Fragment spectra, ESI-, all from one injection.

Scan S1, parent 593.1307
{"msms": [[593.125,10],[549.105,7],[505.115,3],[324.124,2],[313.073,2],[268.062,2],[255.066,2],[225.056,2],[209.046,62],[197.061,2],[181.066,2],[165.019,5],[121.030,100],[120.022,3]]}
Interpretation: Likely formula C30H26O13 ([M-H]-, ion C30H25O13-). Collision energy 27.5.
Annotated peaks: m/z 121.030 C7H5O2-; m/z 165.019 C8H5O4-; m/z 209.046 C10H9O5-; m/z 549.105 C28H21O12- (loss of C2H4O); m/z 593.125 C30H25O13- (precursor)
Chance of each structure for C30H26O13 [M-H]-: 0.29 O=C(O)c1ccc(C(=O)OCCOC(=O)c2ccc(C(=O)OCCOC(=O)c3ccc(C(=O)OCCO)cc3)cc2)cc1; 0.71 none of these

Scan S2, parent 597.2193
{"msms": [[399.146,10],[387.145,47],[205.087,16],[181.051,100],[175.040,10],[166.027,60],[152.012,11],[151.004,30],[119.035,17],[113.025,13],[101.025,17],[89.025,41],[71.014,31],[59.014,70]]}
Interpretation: Likely formula C28H38O14 ([M-H]-, ion C28H37O14-). Collision energy 27.5.
Annotated peaks: m/z 59.014 C2H3O2-; m/z 71.014 C3H3O2-; m/z 89.025 C3H5O3-; m/z 101.025 C4H5O3-; m/z 113.025 C5H5O3-; m/z 119.035 C4H7O4-; m/z 152.012 C7H4O4-•; m/z 166.027 C8H6O4-•; m/z 175.040 C10H7O3-; m/z 181.051 C9H9O4-; m/z 205.087 C12H13O3-; m/z 387.145 C21H23O7-; m/z 399.146 C22H23O7-

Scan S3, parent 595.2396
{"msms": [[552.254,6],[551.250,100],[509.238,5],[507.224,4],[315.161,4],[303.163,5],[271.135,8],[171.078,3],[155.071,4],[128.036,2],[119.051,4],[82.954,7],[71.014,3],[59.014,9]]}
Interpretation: Likely formula C29H40O13 ([M-H]-, ion C29H39O13-). Collision energy 27.5.
Annotated peaks: m/z 59.014 C2H3O2-; m/z 155.071 C8H11O3-; m/z 271.135 C17H19O3-; m/z 507.224 C26H35O10- (loss of C3H4O3); m/z 551.250 C28H39O11- (loss of CO2)

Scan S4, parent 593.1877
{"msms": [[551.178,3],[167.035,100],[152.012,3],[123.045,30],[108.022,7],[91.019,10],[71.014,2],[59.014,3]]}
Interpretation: Likely formula C28H34O14 ([M-H]-, ion C28H33O14-). Collision energy 27.5.
Annotated peaks: m/z 123.045 C7H7O2-; m/z 167.035 C8H7O4-

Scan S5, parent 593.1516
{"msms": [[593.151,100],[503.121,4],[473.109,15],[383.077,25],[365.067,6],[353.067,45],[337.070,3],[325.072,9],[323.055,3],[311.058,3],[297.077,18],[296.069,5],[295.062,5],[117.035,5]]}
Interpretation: Vicenin 2, C27H30O15, [M-H]-, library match (level 2). SMILES O=c1cc(-c2ccc(O)cc2)oc2c(C3OC(CO)C(O)C(O)C3O)c(O)c(C3OC(CO)C(O)C(O)C3O)c(O)c12. Belongs to Flavonoids. Collision energy 27.5.
Annotated peaks: m/z 117.035 C8H5O-; m/z 295.062 C17H11O5-; m/z 296.069 C17H12O5-•; m/z 297.077 C17H13O5-; m/z 325.072 C18H13O6-; m/z 353.067 C19H13O7-; m/z 365.067 C20H13O7-; m/z 383.077 C20H15O8-; m/z 473.109 C23H21O11-; m/z 503.121 C24H23O12- (loss of C3H6O3); m/z 593.151 C27H29O15- (precursor)

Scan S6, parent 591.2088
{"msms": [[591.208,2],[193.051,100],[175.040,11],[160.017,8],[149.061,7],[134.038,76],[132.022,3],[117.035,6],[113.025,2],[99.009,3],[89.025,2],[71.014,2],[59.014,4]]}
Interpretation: Likely formula C29H36O13 ([M-H]-, ion C29H35O13-). Class: Cinnamic acids and derivatives. Collision energy 27.5.
Annotated peaks: m/z 117.035 C8H5O-; m/z 134.038 C8H6O2-•; m/z 149.061 C9H9O2-; m/z 175.040 C10H7O3-; m/z 193.051 C10H9O4-; m/z 591.208 C29H35O13- (precursor)

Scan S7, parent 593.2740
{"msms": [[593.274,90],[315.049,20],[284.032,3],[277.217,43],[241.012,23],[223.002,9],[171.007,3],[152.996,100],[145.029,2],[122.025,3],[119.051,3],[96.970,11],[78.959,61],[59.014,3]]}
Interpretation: Fragments are those of a lysophosphatidylinositol. Mass fits LPI 18:3, C27H47O12P, as [M-H]-. The chain is known only by its carbons and double bonds. Collision energy 27.5.
Annotated peaks: m/z 78.959 O3P-; m/z 96.970 H2O4P-; m/z 152.996 C3H6O5P-; m/z 223.002 C6H8O7P-; m/z 241.012 C6H10O8P-; m/z 277.217 C18H29O2-; m/z 315.049 C9H16O10P-; m/z 593.274 C27H46O12P- (precursor)

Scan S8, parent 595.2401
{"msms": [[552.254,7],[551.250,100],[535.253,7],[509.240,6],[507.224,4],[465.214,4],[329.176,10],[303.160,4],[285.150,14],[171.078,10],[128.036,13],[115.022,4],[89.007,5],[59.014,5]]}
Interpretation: Likely formula C29H40O13 ([M-H]-, ion C29H39O13-). Collision energy 27.5.
Annotated peaks: m/z 59.014 C2H3O2-; m/z 285.150 C18H21O3-; m/z 329.176 C20H25O4-; m/z 507.224 C26H35O10- (loss of C3H4O3); m/z 509.240 C26H37O10- (loss of C3H2O3); m/z 551.250 C28H39O11- (loss of CO2)

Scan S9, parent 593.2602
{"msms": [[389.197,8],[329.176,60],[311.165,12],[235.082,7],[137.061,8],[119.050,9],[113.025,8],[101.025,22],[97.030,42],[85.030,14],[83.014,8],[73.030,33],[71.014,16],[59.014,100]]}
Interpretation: The ion is C30H41O12-. Collision energy 27.5.
Annotated peaks: m/z 59.014 C2H3O2-; m/z 71.014 C3H3O2-; m/z 73.030 C3H5O2-; m/z 83.014 C4H3O2-; m/z 85.030 C4H5O2-; m/z 97.030 C5H5O2-; m/z 101.025 C4H5O3-; m/z 113.025 C5H5O3-; m/z 119.050 C8H7O-; m/z 137.061 C8H9O2-; m/z 235.082 C9H15O7-; m/z 311.165 C20H23O3-; m/z 329.176 C20H25O4-; m/z 389.197 C22H29O6-

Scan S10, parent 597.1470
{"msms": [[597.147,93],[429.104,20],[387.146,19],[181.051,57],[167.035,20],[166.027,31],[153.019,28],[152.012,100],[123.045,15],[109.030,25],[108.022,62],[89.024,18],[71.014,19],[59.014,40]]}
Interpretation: Likely formula C26H30O16 ([M-H]-, ion C26H29O16-). Class: Tannins. Collision energy 27.5.
Annotated peaks: m/z 59.014 C2H3O2-; m/z 71.014 C3H3O2-; m/z 89.024 C3H5O3-; m/z 108.022 C6H4O2-•; m/z 109.030 C6H5O2-; m/z 123.045 C7H7O2-; m/z 152.012 C7H4O4-•; m/z 153.019 C7H5O4-; m/z 166.027 C8H6O4-•; m/z 167.035 C8H7O4-; m/z 181.051 C9H9O4-; m/z 387.146 C21H23O7-; m/z 429.104 C18H21O12-; m/z 597.147 C26H29O16- (precursor)
Chance of each structure for C26H30O16 [M-H]-: 0.16 COc1cc(C(=O)OCC2(O)COC(OC3C(Oc4ccc(O)c(C(=O)O)c4)OC(CO)C(O)C3O)C2O)ccc1O (in silico); 0.84 none of these

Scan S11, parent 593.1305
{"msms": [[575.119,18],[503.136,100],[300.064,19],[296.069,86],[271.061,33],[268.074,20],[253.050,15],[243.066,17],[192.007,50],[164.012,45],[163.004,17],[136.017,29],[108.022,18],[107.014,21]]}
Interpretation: Ion formula probably C30H25O13-. Collision energy 27.5.
Annotated peaks: m/z 108.022 C6H4O2-•; m/z 136.017 C7H4O3-•; m/z 243.066 C14H11O4-; m/z 253.050 C15H9O4-; m/z 268.074 C16H12O4-•; m/z 271.061 C15H11O5-; m/z 296.069 C17H12O5-•; m/z 300.064 C16H12O6-•; m/z 503.136 C28H23O9- (loss of C2H2O4); m/z 575.119 C30H23O12- (loss of H2O)

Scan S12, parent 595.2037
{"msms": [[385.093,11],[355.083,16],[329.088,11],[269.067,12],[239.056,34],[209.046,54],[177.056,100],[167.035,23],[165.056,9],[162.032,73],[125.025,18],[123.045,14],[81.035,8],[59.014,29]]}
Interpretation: The ion is C28H35O14-. Collision energy 27.5.
Annotated peaks: m/z 59.014 C2H3O2-; m/z 81.035 C5H5O-; m/z 123.045 C7H7O2-; m/z 125.025 C6H5O3-; m/z 162.032 C9H6O3-•; m/z 165.056 C9H9O3-; m/z 167.035 C8H7O4-; m/z 177.056 C10H9O3-; m/z 209.046 C10H9O5-; m/z 239.056 C11H11O6-; m/z 269.067 C12H13O7-; m/z 329.088 C14H17O9-; m/z 355.083 C19H15O7-; m/z 385.093 C20H17O8-

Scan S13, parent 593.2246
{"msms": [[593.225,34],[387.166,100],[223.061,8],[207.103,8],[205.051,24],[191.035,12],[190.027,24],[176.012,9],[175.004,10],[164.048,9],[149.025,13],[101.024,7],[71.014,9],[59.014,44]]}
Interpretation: The ion is C29H37O13-. Collision energy 27.5.
Annotated peaks: m/z 59.014 C2H3O2-; m/z 71.014 C3H3O2-; m/z 101.024 C4H5O3-; m/z 149.025 C8H5O3-; m/z 190.027 C10H6O4-•; m/z 191.035 C10H7O4-; m/z 205.051 C11H9O4-; m/z 207.103 C12H15O3-; m/z 223.061 C11H11O5-; m/z 387.166 C18H27O9-; m/z 593.225 C29H37O13- (precursor)

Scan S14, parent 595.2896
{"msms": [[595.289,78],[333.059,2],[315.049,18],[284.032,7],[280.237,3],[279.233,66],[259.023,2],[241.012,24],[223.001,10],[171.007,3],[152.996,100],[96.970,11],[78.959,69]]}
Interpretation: [M-H]- of LPI 18:2, C27H49O12P (rule-based lipid annotation). Collision energy 27.5.
Annotated peaks: m/z 78.959 O3P-; m/z 96.970 H2O4P-; m/z 152.996 C3H6O5P-; m/z 223.001 C6H8O7P-; m/z 241.012 C6H10O8P-; m/z 279.233 C18H31O2-; m/z 315.049 C9H16O10P-; m/z 595.289 C27H48O12P- (precursor)

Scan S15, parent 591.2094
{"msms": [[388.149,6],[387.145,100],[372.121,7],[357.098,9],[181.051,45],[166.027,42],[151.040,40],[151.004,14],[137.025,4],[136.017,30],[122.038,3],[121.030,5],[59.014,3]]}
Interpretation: Likely formula C29H36O13 ([M-H]-, ion C29H35O13-). Class: Lignan glycosides. Collision energy 27.5.
Annotated peaks: m/z 121.030 C7H5O2-; m/z 136.017 C7H4O3-•; m/z 137.025 C7H5O3-; m/z 151.040 C8H7O3-; m/z 166.027 C8H6O4-•; m/z 181.051 C9H9O4-; m/z 357.098 C19H17O7-; m/z 387.145 C21H23O7-

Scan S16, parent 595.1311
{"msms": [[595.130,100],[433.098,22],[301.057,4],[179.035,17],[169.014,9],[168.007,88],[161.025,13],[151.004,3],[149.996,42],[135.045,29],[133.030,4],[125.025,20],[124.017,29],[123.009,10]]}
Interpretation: Ion formula probably C26H27O16-. Collision energy 27.5.
Annotated peaks: m/z 124.017 C6H4O3-•; m/z 125.025 C6H5O3-; m/z 133.030 C8H5O2-; m/z 135.045 C8H7O2-; m/z 161.025 C9H5O3-; m/z 168.007 C7H4O5-•; m/z 169.014 C7H5O5-; m/z 179.035 C9H7O4-; m/z 301.057 C12H13O9-; m/z 433.098 C17H21O13-; m/z 595.130 C26H27O16- (precursor)

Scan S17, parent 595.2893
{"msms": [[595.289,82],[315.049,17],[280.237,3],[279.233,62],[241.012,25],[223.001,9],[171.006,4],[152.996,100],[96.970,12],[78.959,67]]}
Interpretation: LPI 18:2, C27H49O12P, [M-H]-; lysophosphatidylinositol by its class-specific fragments. Collision energy 27.5.
Annotated peaks: m/z 78.959 O3P-; m/z 96.970 H2O4P-; m/z 152.996 C3H6O5P-; m/z 223.001 C6H8O7P-; m/z 241.012 C6H10O8P-; m/z 279.233 C18H31O2-; m/z 315.049 C9H16O10P-; m/z 595.289 C27H48O12P- (precursor)

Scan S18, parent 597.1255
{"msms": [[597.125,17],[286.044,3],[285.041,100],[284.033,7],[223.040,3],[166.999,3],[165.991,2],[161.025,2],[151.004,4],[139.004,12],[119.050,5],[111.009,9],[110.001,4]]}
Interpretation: Likely formula C29H26O14 ([M-H]-, ion C29H25O14-). Collision energy 27.5.
Annotated peaks: m/z 111.009 C5H3O3-; m/z 119.050 C8H7O-; m/z 285.041 C15H9O6-; m/z 597.125 C29H25O14- (precursor)
Chance of each structure: 0.14 Pterogynoside, COc1c(O)cc(C(=O)OC2C(O)C(C)OC(Oc3c(-c4ccc(O)cc4)oc4cc(O)cc(O)c4c3=O)C2O)cc1O as [M-H]-; 0.04 O=C(OCC1OC(Oc2cc(O)c3c(=O)cc(-c4ccc(O)c(O)c4)oc3c2)C(O)C(O)C1O)c1ccccc1 as [M+HCOO]-; 0.82 none of these

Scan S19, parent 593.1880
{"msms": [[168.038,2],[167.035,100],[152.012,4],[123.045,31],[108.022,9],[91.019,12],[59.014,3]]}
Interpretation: Likely formula C28H34O14 ([M-H]-, ion C28H33O14-). Collision energy 27.5.
Annotated peaks: m/z 123.045 C7H7O2-; m/z 167.035 C8H7O4-

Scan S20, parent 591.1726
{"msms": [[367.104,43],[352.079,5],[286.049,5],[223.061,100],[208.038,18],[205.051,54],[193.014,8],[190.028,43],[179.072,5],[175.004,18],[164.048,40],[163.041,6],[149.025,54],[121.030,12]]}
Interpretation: The ion is C28H31O14-. Class: Cinnamic acids and derivatives. Collision energy 27.5.
Annotated peaks: m/z 121.030 C7H5O2-; m/z 149.025 C8H5O3-; m/z 163.041 C9H7O3-; m/z 164.048 C9H8O3-•; m/z 179.072 C10H11O3-; m/z 190.028 C10H6O4-•; m/z 193.014 C9H5O5-; m/z 205.051 C11H9O4-; m/z 208.038 C10H8O5-•; m/z 223.061 C11H11O5-; m/z 367.104 C17H19O9-

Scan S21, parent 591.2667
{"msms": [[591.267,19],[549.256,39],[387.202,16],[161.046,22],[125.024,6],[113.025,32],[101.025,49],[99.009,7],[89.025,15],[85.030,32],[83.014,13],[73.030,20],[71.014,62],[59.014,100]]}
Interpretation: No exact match. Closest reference: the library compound, CC(C)CCC(O)CCOC1OC(CO)C(O)C(O)C1OC1OC(CO)C(O)C(O)C1O ([M+HCOO]- 515.2345), shifted by +76.0313 (+C6H4). That gives C26H42O12 ([M+HCOO]-). The link is tentative. Collision energy 27.5.
Annotated peaks: m/z 59.014 C2H3O2-; m/z 71.014 C3H3O2-; m/z 73.030 C3H5O2-; m/z 83.014 C4H3O2-; m/z 85.030 C4H5O2-; m/z 89.025 C3H5O3-; m/z 99.009 C4H3O3-; m/z 101.025 C4H5O3-; m/z 113.025 C5H5O3-; m/z 125.024 C6H5O3-; m/z 161.046 C6H9O5-; m/z 591.267 C27H43O14- (precursor)

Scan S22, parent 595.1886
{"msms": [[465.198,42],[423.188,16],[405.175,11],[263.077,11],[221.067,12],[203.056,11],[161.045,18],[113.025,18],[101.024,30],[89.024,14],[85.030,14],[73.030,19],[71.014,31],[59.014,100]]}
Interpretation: The ion is C24H35O17-. Collision energy 27.5.
Annotated peaks: m/z 59.014 C2H3O2-; m/z 71.014 C3H3O2-; m/z 73.030 C3H5O2-; m/z 85.030 C4H5O2-; m/z 89.024 C3H5O3-; m/z 101.024 C4H5O3-; m/z 113.025 C5H5O3-; m/z 161.045 C6H9O5-; m/z 203.056 C8H11O6-; m/z 221.067 C8H13O7-; m/z 263.077 C10H15O8-; m/z 423.188 C18H31O11-; m/z 465.198 C20H33O12-

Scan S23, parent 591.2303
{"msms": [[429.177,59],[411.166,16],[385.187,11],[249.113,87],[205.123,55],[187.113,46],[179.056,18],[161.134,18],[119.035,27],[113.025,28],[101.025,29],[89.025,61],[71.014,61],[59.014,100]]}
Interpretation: The ion is C26H39O15-. Collision energy 27.5.
Annotated peaks: m/z 59.014 C2H3O2-; m/z 71.014 C3H3O2-; m/z 89.025 C3H5O3-; m/z 101.025 C4H5O3-; m/z 113.025 C5H5O3-; m/z 119.035 C4H7O4-; m/z 161.134 C12H17-; m/z 179.056 C6H11O6-; m/z 187.113 C13H15O-; m/z 205.123 C13H17O2-; m/z 249.113 C14H17O4-; m/z 385.187 C19H29O8-; m/z 411.166 C20H27O9-; m/z 429.177 C20H29O10-

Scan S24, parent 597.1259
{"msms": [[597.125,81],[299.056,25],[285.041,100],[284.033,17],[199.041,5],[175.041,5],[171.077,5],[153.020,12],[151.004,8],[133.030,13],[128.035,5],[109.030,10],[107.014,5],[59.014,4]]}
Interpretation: Likely formula C29H26O14 ([M-H]-, ion C29H25O14-). Class: Flavonoids. Collision energy 27.5.
Annotated peaks: m/z 59.014 C2H3O2-; m/z 109.030 C6H5O2-; m/z 133.030 C8H5O2-; m/z 153.020 C7H5O4-; m/z 175.041 C10H7O3-; m/z 199.041 C12H7O3-; m/z 284.033 C15H8O6-•; m/z 285.041 C15H9O6-; m/z 299.056 C16H11O6-; m/z 597.125 C29H25O14- (precursor)
Chance of each structure for C29H26O14 [M-H]-: 0.14 COc1cc(C(=O)OCC2OC(Oc3cc(O)c4c(=O)cc(-c5ccc(O)c(O)c5)oc4c3)C(O)C(O)C2O)ccc1O (in silico); 0.86 none of these

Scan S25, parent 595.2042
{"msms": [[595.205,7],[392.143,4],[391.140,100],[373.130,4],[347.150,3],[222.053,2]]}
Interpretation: Likely formula C28H36O14 ([M-H]-, ion C28H35O14-). Collision energy 27.5.
Annotated peaks: m/z 373.130 C20H21O7-; m/z 391.140 C20H23O8-; m/z 595.205 C28H35O14- (precursor)

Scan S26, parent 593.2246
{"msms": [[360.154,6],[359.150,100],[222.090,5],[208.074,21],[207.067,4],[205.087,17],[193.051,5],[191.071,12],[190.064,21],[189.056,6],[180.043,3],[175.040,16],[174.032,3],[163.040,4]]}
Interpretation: Likely formula C29H38O13 ([M-H]-, ion C29H37O13-). Class: Lignan glycosides. Collision energy 27.5.
Annotated peaks: m/z 163.040 C9H7O3-; m/z 175.040 C10H7O3-; m/z 189.056 C11H9O3-; m/z 190.064 C11H10O3-•; m/z 191.071 C11H11O3-; m/z 193.051 C10H9O4-; m/z 205.087 C12H13O3-; m/z 207.067 C11H11O4-; m/z 208.074 C11H12O4-•; m/z 359.150 C20H23O6-

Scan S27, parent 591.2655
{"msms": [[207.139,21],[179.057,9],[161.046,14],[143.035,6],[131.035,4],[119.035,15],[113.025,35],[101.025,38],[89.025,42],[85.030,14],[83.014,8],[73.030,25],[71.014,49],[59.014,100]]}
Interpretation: The ion is C27H43O14-. Collision energy 27.5.
Annotated peaks: m/z 59.014 C2H3O2-; m/z 71.014 C3H3O2-; m/z 73.030 C3H5O2-; m/z 83.014 C4H3O2-; m/z 85.030 C4H5O2-; m/z 89.025 C3H5O3-; m/z 101.025 C4H5O3-; m/z 113.025 C5H5O3-; m/z 119.035 C4H7O4-; m/z 131.035 C5H7O4-; m/z 143.035 C6H7O4-; m/z 161.046 C6H9O5-; m/z 179.057 C6H11O6-; m/z 207.139 C13H19O2-

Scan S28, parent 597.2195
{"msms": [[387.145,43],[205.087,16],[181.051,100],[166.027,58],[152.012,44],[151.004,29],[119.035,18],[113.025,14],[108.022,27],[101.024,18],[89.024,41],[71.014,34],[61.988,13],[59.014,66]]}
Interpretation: The ion is C28H37O14-. Collision energy 27.5.
Annotated peaks: m/z 59.014 C2H3O2-; m/z 71.014 C3H3O2-; m/z 89.024 C3H5O3-; m/z 101.024 C4H5O3-; m/z 108.022 C6H4O2-•; m/z 113.025 C5H5O3-; m/z 119.035 C4H7O4-; m/z 152.012 C7H4O4-•; m/z 166.027 C8H6O4-•; m/z 181.051 C9H9O4-; m/z 205.087 C12H13O3-; m/z 387.145 C21H23O7-

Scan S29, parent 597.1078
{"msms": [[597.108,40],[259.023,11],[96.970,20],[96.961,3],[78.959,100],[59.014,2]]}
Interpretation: Formula C18H31O20P ([M-H]-), rings plus double bonds: 4. No structure assigned. Collision energy 27.5.
Annotated peaks: m/z 78.959 O3P-; m/z 96.970 H2O4P-; m/z 259.023 C6H12O9P-; m/z 597.108 C18H30O20P- (precursor)

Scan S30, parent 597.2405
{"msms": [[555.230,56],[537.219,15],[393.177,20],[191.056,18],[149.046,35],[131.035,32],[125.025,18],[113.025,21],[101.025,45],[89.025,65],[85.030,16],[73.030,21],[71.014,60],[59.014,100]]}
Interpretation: The ion is C25H41O16-. Collision energy 27.5.
Annotated peaks: m/z 59.014 C2H3O2-; m/z 71.014 C3H3O2-; m/z 73.030 C3H5O2-; m/z 85.030 C4H5O2-; m/z 89.025 C3H5O3-; m/z 101.025 C4H5O3-; m/z 113.025 C5H5O3-; m/z 125.025 C6H5O3-; m/z 131.035 C5H7O4-; m/z 149.046 C5H9O5-; m/z 191.056 C7H11O6-; m/z 393.177 C17H29O10-; m/z 537.219 C23H37O14- (loss of C2H4O2); m/z 555.230 C23H39O15- (loss of C2H2O)

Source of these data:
Organism listed for the study: Scutellaria barbata
Instrument: Q Exactive
Project: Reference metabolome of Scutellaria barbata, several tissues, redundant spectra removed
